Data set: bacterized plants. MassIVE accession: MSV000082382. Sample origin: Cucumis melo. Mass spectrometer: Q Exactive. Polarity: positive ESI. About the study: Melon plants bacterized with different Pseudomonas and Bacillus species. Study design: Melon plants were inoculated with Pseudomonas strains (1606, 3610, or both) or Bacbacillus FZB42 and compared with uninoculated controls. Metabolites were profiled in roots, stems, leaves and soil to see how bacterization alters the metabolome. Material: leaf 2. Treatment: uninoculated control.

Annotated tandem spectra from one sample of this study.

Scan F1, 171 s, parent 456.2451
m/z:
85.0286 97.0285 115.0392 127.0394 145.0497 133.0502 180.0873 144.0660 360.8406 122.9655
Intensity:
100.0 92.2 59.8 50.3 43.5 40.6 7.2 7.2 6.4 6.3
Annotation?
Likely formula C19H34O11 ([M+NH4]+, ion C19H38NO11+).
Annotated peaks: 85.0286 C4H5O2+; 97.0285 C5H5O2+; 115.0392 C5H7O3+; 127.0394 C6H7O3+; 133.0502 C5H9O4+; 145.0497 C6H9O4+; 180.0873 C6H14NO5+

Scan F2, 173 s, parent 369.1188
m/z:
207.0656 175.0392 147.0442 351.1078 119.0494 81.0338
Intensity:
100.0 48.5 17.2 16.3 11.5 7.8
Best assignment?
Ion formula C17H21O9+; adduct and structure open. Class: Cinnamic acids and derivatives.
Annotated peaks: 81.0338 C5H5O+; 119.0494 C8H7O+; 147.0442 C9H7O2+; 175.0392 C10H7O3+; 207.0656 C11H11O4+; 351.1078 C17H19O8+ loss of H2O

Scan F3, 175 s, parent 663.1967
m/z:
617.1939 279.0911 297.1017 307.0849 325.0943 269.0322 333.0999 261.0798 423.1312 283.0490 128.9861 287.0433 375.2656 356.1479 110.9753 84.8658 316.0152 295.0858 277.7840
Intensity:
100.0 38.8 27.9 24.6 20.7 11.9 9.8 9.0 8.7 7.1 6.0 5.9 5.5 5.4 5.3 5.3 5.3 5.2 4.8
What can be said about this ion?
No confident match or formula.

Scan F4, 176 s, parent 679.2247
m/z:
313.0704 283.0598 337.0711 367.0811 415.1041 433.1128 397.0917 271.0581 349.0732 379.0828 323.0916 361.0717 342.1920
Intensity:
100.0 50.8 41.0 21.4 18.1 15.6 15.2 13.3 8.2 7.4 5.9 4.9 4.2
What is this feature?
Likely formula C32H38O16 ([M+H]+, ion C32H39O16+).
Annotated peaks: 283.0598 C16H11O5+; 313.0704 C17H13O6+; 323.0916 C19H15O5+; 337.0711 C19H13O6+; 361.0717 C21H13O6+; 367.0811 C20H15O7+; 379.0828 C21H15O7+; 397.0917 C21H17O8+; 415.1041 C21H19O9+; 433.1128 C21H21O10+

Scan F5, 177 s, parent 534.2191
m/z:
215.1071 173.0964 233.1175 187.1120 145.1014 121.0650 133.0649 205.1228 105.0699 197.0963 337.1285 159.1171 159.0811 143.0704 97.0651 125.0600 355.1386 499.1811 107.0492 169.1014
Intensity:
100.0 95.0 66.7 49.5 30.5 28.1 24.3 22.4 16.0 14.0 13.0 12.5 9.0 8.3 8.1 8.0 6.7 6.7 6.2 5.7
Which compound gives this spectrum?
Likely formula C23H32O13 ([M+NH4]+, ion C23H36NO13+).
Annotated peaks: 97.0651 C6H9O+; 105.0699 C8H9+; 107.0492 C7H7O+; 121.0650 C8H9O+; 125.0600 C7H9O2+; 133.0649 C9H9O+; 143.0704 C7H11O3+; 145.1014 C11H13+; 159.0811 C11H11O+; 159.1171 C12H15+; 169.1014 C13H13+; 173.0964 C12H13O+; 187.1120 C13H15O+; 197.0963 C14H13O+; 205.1228 C13H17O2+; 215.1071 C14H15O2+; 233.1175 C14H17O3+; 337.1285 C17H21O7+; 355.1386 C17H23O8+; 499.1811 C23H31O12+ loss of H2O + NH3
